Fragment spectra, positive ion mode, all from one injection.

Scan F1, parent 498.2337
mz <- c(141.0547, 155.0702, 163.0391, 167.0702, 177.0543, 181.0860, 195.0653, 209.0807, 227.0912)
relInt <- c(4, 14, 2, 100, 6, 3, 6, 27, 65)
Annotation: C24H36NO10+; most likely C24H32O10 as [M+NH4]+. No structure assigned. Estimated probability 0.96. Retention time: 1.9 min.
Peak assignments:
- 155.0702 C8H11O3+
- 167.0702 C9H11O3+
- 195.0653 C10H11O4+
- 209.0807 C11H13O4+
- 227.0912 C11H15O5+

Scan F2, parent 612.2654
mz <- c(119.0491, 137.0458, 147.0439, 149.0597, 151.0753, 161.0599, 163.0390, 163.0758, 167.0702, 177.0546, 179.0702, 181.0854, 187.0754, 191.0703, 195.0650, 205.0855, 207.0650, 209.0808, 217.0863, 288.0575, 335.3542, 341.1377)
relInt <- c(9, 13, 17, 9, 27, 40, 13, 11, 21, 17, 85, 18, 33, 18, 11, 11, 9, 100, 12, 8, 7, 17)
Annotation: C29H42NO13+; most likely C29H38O13 as [M+NH4]+. No structure assigned. Estimated probability 0.96. Retention time: 1.9 min.
Peak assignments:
- 119.0491 C8H7O+
- 137.0458 C4H9O5+
- 147.0439 C9H7O2+
- 149.0597 C9H9O2+
- 151.0753 C9H11O2+
- 161.0599 C10H9O2+
- 163.0390 C9H7O3+
- 163.0758 C10H11O2+
- 167.0702 C9H11O3+
- 177.0546 C10H9O3+
- 179.0702 C10H11O3+
- 187.0754 C12H11O2+
- 191.0703 C11H11O3+
- 195.0650 C10H11O4+
- 207.0650 C11H11O4+
- 209.0808 C11H13O4+
- 217.0863 C13H13O3+
- 288.0575 C7H14NO11+

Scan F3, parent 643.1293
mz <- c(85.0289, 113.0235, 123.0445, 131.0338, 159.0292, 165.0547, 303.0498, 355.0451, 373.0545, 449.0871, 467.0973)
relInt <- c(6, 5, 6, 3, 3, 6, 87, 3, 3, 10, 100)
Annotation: C30H27O16+; most likely C30H26O16 as [M+H]+. No structure assigned. Estimated probability 0.99. Retention time: 4.4 min.
Peak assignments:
- 85.0289 C4H5O2+
- 113.0235 C5H5O3+
- 123.0445 C7H7O2+
- 165.0547 C9H9O3+
- 303.0498 C15H11O7+
- 449.0871 C24H17O9+ (C6H10O7 lost)
- 467.0973 C24H19O10+ (C6H8O6 lost)

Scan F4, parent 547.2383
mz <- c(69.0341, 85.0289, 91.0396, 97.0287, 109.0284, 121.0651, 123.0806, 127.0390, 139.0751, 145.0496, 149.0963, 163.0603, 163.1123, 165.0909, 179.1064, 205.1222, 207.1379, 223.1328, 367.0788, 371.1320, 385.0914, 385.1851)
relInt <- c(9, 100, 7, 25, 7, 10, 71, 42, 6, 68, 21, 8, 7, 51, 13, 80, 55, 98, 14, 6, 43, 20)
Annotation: Ion formula C25H39O13+; adduct and structure open. Estimated probability 0.99. Retention time: 4.4 min.
Peak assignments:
- 69.0341 C4H5O+
- 85.0289 C4H5O2+
- 91.0396 C3H7O3+
- 97.0287 C5H5O2+
- 109.0284 C6H5O2+
- 121.0651 C8H9O+
- 123.0806 C8H11O+
- 127.0390 C6H7O3+
- 139.0751 C8H11O2+
- 145.0496 C6H9O4+
- 149.0963 C10H13O+
- 163.0603 C6H11O5+
- 163.1123 C11H15O+
- 165.0909 C10H13O2+
- 205.1222 C13H17O2+
- 207.1379 C13H19O2+
- 223.1328 C13H19O3+

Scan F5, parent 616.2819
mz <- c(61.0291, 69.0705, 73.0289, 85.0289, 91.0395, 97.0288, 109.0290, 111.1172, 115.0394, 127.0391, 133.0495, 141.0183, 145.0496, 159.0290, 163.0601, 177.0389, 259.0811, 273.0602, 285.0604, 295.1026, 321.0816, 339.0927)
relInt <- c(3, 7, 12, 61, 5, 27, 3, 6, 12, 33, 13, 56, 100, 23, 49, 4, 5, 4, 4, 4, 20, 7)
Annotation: C25H46NO16+; most likely C25H42O16 as [M+NH4]+. No structure assigned. Estimated probability 1.00. Retention time: 4.5 min.
Peak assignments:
- 69.0705 C5H9+
- 73.0289 C3H5O2+
- 85.0289 C4H5O2+
- 91.0395 C3H7O3+
- 97.0288 C5H5O2+
- 111.1172 C8H15+
- 115.0394 C5H7O3+
- 127.0391 C6H7O3+
- 133.0495 C5H9O4+
- 141.0183 C6H5O4+
- 145.0496 C6H9O4+
- 159.0290 C6H7O5+
- 163.0601 C6H11O5+
- 259.0811 C11H15O7+
- 295.1026 C11H19O9+
- 321.0816 C12H17O10+
- 339.0927 C12H19O11+

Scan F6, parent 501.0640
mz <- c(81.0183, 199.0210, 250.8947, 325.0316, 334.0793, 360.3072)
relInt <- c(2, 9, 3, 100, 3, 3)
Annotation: Ion formula C21H18NaO13+; adduct and structure open. Estimated probability 0.99. Retention time: 4.6 min.
Peak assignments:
- 325.0316 C15H10NaO7+ (C6H8O6 lost)

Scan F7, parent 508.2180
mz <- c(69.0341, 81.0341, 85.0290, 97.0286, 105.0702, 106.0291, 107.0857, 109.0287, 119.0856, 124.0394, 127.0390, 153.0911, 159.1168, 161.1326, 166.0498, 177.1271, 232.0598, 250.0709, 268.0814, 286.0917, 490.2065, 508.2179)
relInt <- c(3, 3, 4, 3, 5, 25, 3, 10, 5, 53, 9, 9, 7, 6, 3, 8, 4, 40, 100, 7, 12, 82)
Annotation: Ion formula C25H34NO10+; adduct and structure open. Estimated probability 0.95. Retention time: 4.7 min.
Peak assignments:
- 85.0290 C4H5O2+
- 105.0702 C8H9+
- 106.0291 C6H4NO+
- 109.0287 C6H5O2+
- 119.0856 C9H11+
- 124.0394 C6H6NO2+
- 127.0390 C6H7O3+
- 153.0911 C9H13O2+
- 159.1168 C12H15+
- 161.1326 C12H17+
- 250.0709 C12H12NO5+
- 268.0814 C12H14NO6+
- 508.2179 C25H34NO10+ precursor

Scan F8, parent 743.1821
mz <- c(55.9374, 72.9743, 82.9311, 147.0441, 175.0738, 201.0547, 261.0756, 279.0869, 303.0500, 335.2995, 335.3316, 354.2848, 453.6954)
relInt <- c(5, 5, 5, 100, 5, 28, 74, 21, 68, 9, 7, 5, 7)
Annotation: C35H35O18+; most likely C35H34O18 as [M+H]+. No structure assigned. Likely class: Flavonoids. Estimated probability 0.95. Retention time: 4.8 min.
Ranked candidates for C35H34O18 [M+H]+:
- 5% O=C(C=Cc1ccc(O)cc1)OC1C(OCC2OC(Oc3c(-c4ccc(O)c(O)c4)oc4cc(O)cc(O)c4c3=O)C(O)C(O)C2O)OCC(O)C1O (in silico)
- 5% O=C(C=Cc1ccc(O)cc1)OC1C(OC2C(Oc3c(-c4ccc(O)c(O)c4)oc4cc(O)cc(O)c4c3=O)OC(CO)C(O)C2O)OCC(O)C1O (in silico)
- 90% none of these
Peak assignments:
- 147.0441 C9H7O2+
- 201.0547 C12H9O3+
- 261.0756 C14H13O5+
- 279.0869 C14H15O6+
- 303.0500 C15H11O7+

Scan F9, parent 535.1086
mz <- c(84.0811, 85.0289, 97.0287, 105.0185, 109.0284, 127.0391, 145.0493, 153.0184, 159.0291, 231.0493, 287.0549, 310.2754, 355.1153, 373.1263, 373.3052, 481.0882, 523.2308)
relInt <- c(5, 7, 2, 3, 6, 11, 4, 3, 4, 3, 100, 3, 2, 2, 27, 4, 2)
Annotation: C24H23O14+; most likely C24H22O14 as [M+H]+. No structure assigned. Estimated probability 0.90. Retention time: 5.0 min.
Peak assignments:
- 85.0289 C4H5O2+
- 109.0284 C6H5O2+
- 127.0391 C6H7O3+
- 159.0291 C6H7O5+
- 287.0549 C15H11O6+

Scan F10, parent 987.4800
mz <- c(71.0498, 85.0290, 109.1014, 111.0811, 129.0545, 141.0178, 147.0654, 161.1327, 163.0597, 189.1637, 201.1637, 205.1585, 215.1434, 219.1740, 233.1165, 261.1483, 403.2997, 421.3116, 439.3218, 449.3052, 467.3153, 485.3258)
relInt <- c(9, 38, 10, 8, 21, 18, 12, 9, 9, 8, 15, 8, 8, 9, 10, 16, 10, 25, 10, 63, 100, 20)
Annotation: C48H75O21+; most likely C48H74O21 as [M+H]+. No structure assigned. Estimated probability 0.93. Retention time: 5.1 min.
Peak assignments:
- 71.0498 C4H7O+
- 85.0290 C4H5O2+
- 109.1014 C8H13+
- 111.0811 C7H11O+
- 129.0545 C6H9O3+
- 147.0654 C6H11O4+
- 161.1327 C12H17+
- 189.1637 C14H21+
- 201.1637 C15H21+
- 215.1434 C15H19O+
- 261.1483 C16H21O3+
- 403.2997 C29H39O+
- 421.3116 C29H41O2+
- 439.3218 C29H43O3+
- 449.3052 C30H41O3+
- 467.3153 C30H43O4+
- 485.3258 C30H45O5+

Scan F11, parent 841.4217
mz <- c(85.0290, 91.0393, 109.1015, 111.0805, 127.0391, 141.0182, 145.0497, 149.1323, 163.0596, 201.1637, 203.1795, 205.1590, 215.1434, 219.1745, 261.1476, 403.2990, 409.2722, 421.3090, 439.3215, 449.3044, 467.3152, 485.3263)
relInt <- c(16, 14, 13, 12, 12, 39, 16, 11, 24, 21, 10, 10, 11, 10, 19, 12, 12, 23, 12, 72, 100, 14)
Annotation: C42H65O17+; most likely C42H64O17 as [M+H]+. No structure assigned. Estimated probability 0.94. Retention time: 5.2 min.
Peak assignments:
- 85.0290 C4H5O2+
- 91.0393 C3H7O3+
- 109.1015 C8H13+
- 111.0805 C7H11O+
- 127.0391 C6H7O3+
- 141.0182 C6H5O4+
- 145.0497 C6H9O4+
- 149.1323 C11H17+
- 201.1637 C15H21+
- 203.1795 C15H23+
- 205.1590 C14H21O+
- 215.1434 C15H19O+
- 219.1745 C15H23O+
- 439.3215 C29H43O3+
- 467.3152 C30H43O4+
- 485.3263 C30H45O5+

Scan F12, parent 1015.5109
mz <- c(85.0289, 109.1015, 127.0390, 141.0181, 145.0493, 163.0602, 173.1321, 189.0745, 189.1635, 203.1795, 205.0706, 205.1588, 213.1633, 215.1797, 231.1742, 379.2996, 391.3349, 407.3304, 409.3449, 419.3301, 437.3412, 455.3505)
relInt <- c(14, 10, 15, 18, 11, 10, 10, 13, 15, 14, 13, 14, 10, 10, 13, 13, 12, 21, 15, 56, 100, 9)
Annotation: Ion formula C50H79O21+; adduct and structure open. Estimated probability 0.99. Retention time: 5.3 min.
Peak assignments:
- 85.0289 C4H5O2+
- 109.1015 C8H13+
- 127.0390 C6H7O3+
- 141.0181 C6H5O4+
- 145.0493 C6H9O4+
- 163.0602 C6H11O5+
- 203.1795 C15H23+
- 205.0706 C8H13O6+
- 205.1588 C14H21O+
- 215.1797 C16H23+
- 231.1742 C16H23O+
- 379.2996 C27H39O+
- 437.3412 C30H45O2+

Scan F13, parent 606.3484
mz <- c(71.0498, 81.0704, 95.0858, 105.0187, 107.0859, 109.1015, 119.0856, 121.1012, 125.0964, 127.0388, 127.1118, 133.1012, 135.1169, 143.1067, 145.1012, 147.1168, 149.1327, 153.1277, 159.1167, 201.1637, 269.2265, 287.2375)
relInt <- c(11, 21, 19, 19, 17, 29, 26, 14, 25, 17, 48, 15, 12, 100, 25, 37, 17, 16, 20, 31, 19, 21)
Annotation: C29H52NO12+; most likely C29H48O12 as [M+NH4]+. No structure assigned. Likely class: Prenol lipids. Estimated probability 0.97. Retention time: 5.3 min.
Peak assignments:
- 71.0498 C4H7O+
- 81.0704 C6H9+
- 95.0858 C7H11+
- 105.0187 C3H5O4+
- 107.0859 C8H11+
- 109.1015 C8H13+
- 119.0856 C9H11+
- 121.1012 C9H13+
- 125.0964 C8H13O+
- 127.0388 C6H7O3+
- 127.1118 C8H15O+
- 133.1012 C10H13+
- 135.1169 C10H15+
- 143.1067 C8H15O2+
- 145.1012 C11H13+
- 147.1168 C11H15+
- 149.1327 C11H17+
- 153.1277 C10H17O+
- 159.1167 C12H15+
- 201.1637 C15H21+
- 269.2265 C20H29+
- 287.2375 C20H31O+

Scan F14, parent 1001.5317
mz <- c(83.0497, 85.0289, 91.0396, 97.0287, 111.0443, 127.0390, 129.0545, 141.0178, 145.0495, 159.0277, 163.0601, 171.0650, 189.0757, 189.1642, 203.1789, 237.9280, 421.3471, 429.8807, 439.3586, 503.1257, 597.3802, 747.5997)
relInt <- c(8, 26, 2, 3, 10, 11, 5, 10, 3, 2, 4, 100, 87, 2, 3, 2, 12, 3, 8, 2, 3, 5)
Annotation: C50H81O20+; most likely C50H80O20 as [M+H]+. No structure assigned. Estimated probability 0.96. Retention time: 5.3 min.
Peak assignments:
- 83.0497 C5H7O+
- 85.0289 C4H5O2+
- 111.0443 C6H7O2+
- 127.0390 C6H7O3+
- 129.0545 C6H9O3+
- 171.0650 C8H11O4+
- 189.0757 C8H13O5+
- 421.3471 C30H45O+
- 439.3586 C30H47O2+

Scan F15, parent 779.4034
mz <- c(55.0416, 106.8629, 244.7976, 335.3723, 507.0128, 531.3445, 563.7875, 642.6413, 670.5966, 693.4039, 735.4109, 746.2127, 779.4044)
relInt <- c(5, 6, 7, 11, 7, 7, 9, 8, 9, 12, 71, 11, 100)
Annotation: No annotation. Retention time: 5.4 min.

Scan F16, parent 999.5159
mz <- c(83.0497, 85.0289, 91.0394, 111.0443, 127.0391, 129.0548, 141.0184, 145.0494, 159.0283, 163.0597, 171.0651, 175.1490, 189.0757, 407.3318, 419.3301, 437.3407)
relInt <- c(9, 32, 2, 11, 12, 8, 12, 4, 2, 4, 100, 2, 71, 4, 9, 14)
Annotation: Ion formula C50H79O20+; adduct and structure open. Estimated probability 0.98. Retention time: 5.7 min.
Peak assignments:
- 83.0497 C5H7O+
- 85.0289 C4H5O2+
- 111.0443 C6H7O2+
- 127.0391 C6H7O3+
- 129.0548 C6H9O3+
- 141.0184 C6H5O4+
- 171.0651 C8H11O4+
- 189.0757 C8H13O5+

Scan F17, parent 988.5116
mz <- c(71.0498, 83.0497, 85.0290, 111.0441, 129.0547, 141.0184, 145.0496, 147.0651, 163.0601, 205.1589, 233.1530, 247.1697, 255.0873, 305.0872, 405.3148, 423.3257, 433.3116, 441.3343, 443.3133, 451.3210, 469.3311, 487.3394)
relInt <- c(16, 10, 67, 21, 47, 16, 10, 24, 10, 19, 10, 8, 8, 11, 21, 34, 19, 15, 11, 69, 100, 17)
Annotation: C48H78NO20+; most likely C48H74O20 as [M+NH4]+. No structure assigned. Likely class: Prenol lipids. Estimated probability 0.99. Retention time: 5.7 min.
Peak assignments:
- 71.0498 C4H7O+
- 83.0497 C5H7O+
- 85.0290 C4H5O2+
- 111.0441 C6H7O2+
- 129.0547 C6H9O3+
- 141.0184 C6H5O4+
- 145.0496 C6H9O4+
- 147.0651 C6H11O4+
- 163.0601 C6H11O5+
- 205.1589 C14H21O+
- 247.1697 C16H23O2+
- 255.0873 C12H15O6+
- 305.0872 C12H17O9+
- 405.3148 C29H41O+
- 423.3257 C29H43O2+
- 433.3116 C30H41O2+
- 451.3210 C30H43O3+
- 469.3311 C30H45O4+
- 487.3394 C37H43+

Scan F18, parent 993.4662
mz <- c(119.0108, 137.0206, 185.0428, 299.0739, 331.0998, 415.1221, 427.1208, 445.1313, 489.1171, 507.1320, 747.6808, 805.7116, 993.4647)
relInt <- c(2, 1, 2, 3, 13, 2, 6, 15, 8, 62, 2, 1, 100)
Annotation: C48H74NaO20+; most likely C48H74O20 as [M+Na]+. No structure assigned. Estimated probability 0.92. Retention time: 5.7 min.
Ranked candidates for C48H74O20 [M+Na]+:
- 6% CC1OC(OC2C(OC3C(OC4CCC5(C)C(CCC6(C)C5CC=C5C7CC(C)(C(=O)O)CC(=O)C7(C)CCC56C)C4(C)CO)OC(C(=O)O)C(O)C3O)OC(CO)C(O)C2O)C(O)C(O)C1O
- 5% CC1OC(OC2C(O)C(C(=O)O)OC(OC3CCC4(C)C(CCC5(C)C4CC=C4C6CC(C)(C)CCC6(C(=O)O)C(O)CC45C)C3(C)C=O)C2OC2OC(CO)C(O)C(O)C2O)C(O)C(O)C1O
- 4% CC1OC(OC2C(OC3C(OC4CCC5(C)C(CCC6(C)C5CC=C5C7CC(C)(CO)C(O)CC78CC(OC8=O)C56C)C4(C)C)OC(C(=O)O)C(O)C3O)OC(CO)C(O)C2O)C(O)C(O)C1O
- 85% none of these
Peak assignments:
- 299.0739 C11H16NaO8+
- 331.0998 C12H20NaO9+
- 993.4647 C48H74NaO20+ precursor

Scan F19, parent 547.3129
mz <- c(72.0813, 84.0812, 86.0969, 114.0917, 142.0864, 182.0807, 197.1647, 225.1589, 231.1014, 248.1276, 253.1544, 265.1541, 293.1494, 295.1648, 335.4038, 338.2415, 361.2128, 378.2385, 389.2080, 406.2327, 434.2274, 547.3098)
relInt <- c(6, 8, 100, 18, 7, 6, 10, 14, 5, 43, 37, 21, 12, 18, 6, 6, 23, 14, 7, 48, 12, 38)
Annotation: C28H43N4O7+; most likely C28H42N4O7 as [M+H]+. No structure assigned. Likely class: Carboxylic acids and derivatives. Estimated probability 0.98. Retention time: 5.7 min.
Ranked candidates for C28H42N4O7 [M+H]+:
- 11% CC(=O)NC(C(=O)NC1C(=O)NC(CC(C)C)C(=O)NC(C(=O)O)Cc2ccc(cc2)OC1C(C)C)C(C)C (in silico)
- 89% none of these
Peak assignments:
- 72.0813 C4H10N+
- 84.0812 C5H10N+
- 86.0969 C5H12N+
- 114.0917 C6H12NO+
- 142.0864 C7H12NO2+
- 197.1647 C11H21N2O+
- 253.1544 C13H21N2O3+
- 293.1494 C15H21N2O4+
- 361.2128 C20H29N2O4+ (C8H14N2O3 lost)
- 389.2080 C21H29N2O5+ (C7H14N2O2 lost)
- 547.3098 C28H43N4O7+ precursor

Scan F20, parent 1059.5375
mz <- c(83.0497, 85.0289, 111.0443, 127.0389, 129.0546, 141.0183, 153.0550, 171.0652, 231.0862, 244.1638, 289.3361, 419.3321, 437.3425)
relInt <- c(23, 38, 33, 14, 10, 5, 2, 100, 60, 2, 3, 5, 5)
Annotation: Ion formula C52H83O22+; adduct and structure open. Estimated probability 0.99. Retention time: 5.7 min.
Peak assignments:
- 83.0497 C5H7O+
- 85.0289 C4H5O2+
- 111.0443 C6H7O2+
- 127.0389 C6H7O3+
- 129.0546 C6H9O3+
- 141.0183 C6H5O4+
- 171.0652 C8H11O4+
- 231.0862 C10H15O6+
- 419.3321 C30H43O+
- 437.3425 C30H45O2+

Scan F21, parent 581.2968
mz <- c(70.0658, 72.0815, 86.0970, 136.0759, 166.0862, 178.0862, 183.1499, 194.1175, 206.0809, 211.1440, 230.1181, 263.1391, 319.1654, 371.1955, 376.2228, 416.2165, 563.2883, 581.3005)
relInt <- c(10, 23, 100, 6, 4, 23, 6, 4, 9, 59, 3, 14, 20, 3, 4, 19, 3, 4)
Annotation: C31H41N4O7+; most likely C31H40N4O7 as [M+H]+. No structure assigned. Estimated probability 0.99. Retention time: 5.9 min.
Peak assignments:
- 70.0658 C4H8N+
- 72.0815 C4H10N+
- 86.0970 C5H12N+
- 136.0759 C8H10NO+
- 178.0862 C10H12NO2+
- 183.1499 C10H19N2O+
- 211.1440 C11H19N2O2+
- 263.1391 C14H19N2O3+
- 319.1654 C17H23N2O4+
- 581.3005 C31H41N4O7+ precursor

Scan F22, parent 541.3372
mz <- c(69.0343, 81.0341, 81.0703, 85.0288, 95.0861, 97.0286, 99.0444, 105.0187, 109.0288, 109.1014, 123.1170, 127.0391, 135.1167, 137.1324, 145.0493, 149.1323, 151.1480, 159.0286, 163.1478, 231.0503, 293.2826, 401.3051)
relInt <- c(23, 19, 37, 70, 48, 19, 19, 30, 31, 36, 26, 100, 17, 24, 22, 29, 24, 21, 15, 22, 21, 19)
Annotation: Ion formula C29H49O9+; adduct and structure open. Estimated probability 0.97. Retention time: 5.9 min.
Peak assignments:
- 69.0343 C4H5O+
- 81.0341 C5H5O+
- 81.0703 C6H9+
- 85.0288 C4H5O2+
- 95.0861 C7H11+
- 97.0286 C5H5O2+
- 99.0444 C5H7O2+
- 105.0187 C3H5O4+
- 109.0288 C6H5O2+
- 109.1014 C8H13+
- 123.1170 C9H15+
- 127.0391 C6H7O3+
- 135.1167 C10H15+
- 137.1324 C10H17+
- 145.0493 C6H9O4+
- 149.1323 C11H17+
- 151.1480 C11H19+
- 159.0286 C6H7O5+
- 231.0503 C9H11O7+
- 401.3051 C26H41O3+ (C3H8O6 lost)

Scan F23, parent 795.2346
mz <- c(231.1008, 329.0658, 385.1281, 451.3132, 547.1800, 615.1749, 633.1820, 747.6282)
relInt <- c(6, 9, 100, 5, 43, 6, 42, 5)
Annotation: C36H43O20+; most likely C36H42O20 as [M+H]+. No structure assigned. Estimated probability 0.90. Retention time: 5.9 min.
Peak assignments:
- 329.0658 C17H13O7+
- 385.1281 C21H21O7+
- 615.1749 C30H31O14+ (C6H12O6 lost)
- 633.1820 C30H33O15+ (C6H10O5 lost)

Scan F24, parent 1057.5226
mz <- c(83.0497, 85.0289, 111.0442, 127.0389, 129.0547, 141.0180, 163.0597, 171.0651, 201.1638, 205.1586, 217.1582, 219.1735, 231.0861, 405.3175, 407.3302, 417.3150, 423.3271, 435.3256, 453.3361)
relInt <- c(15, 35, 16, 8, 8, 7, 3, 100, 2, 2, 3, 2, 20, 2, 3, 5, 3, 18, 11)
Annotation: Ion formula C52H81O22+; adduct and structure open. Estimated probability 1.00. Retention time: 6.0 min.
Peak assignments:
- 83.0497 C5H7O+
- 85.0289 C4H5O2+
- 111.0442 C6H7O2+
- 127.0389 C6H7O3+
- 129.0547 C6H9O3+
- 141.0180 C6H5O4+
- 171.0651 C8H11O4+
- 231.0861 C10H15O6+
- 417.3150 C30H41O+
- 435.3256 C30H43O2+
- 453.3361 C30H45O3+

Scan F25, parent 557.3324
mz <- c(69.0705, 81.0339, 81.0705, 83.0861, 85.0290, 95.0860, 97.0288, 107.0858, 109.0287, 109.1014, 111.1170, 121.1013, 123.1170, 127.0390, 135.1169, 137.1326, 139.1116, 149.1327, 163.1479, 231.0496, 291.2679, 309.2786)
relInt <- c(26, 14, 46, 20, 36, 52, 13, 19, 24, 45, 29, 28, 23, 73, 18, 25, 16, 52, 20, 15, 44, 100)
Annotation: Ion formula C29H49O10+; adduct and structure open. Likely class: Prenol lipids. Estimated probability 0.99. Retention time: 6.0 min.
Peak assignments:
- 69.0705 C5H9+
- 81.0339 C5H5O+
- 81.0705 C6H9+
- 83.0861 C6H11+
- 85.0290 C4H5O2+
- 95.0860 C7H11+
- 97.0288 C5H5O2+
- 107.0858 C8H11+
- 109.0287 C6H5O2+
- 109.1014 C8H13+
- 111.1170 C8H15+
- 121.1013 C9H13+
- 123.1170 C9H15+
- 127.0390 C6H7O3+
- 135.1169 C10H15+
- 137.1326 C10H17+
- 139.1116 C9H15O+
- 149.1327 C11H17+
- 163.1479 C12H19+
- 309.2786 C20H37O2+

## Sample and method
Species named by the depositors: Viridiplantae
MS platform: Orbitrap Fusion
Material: leaf
Setting: botanical garden, adult live plants
Dataset: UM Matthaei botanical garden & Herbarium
Tags: Plant peptides
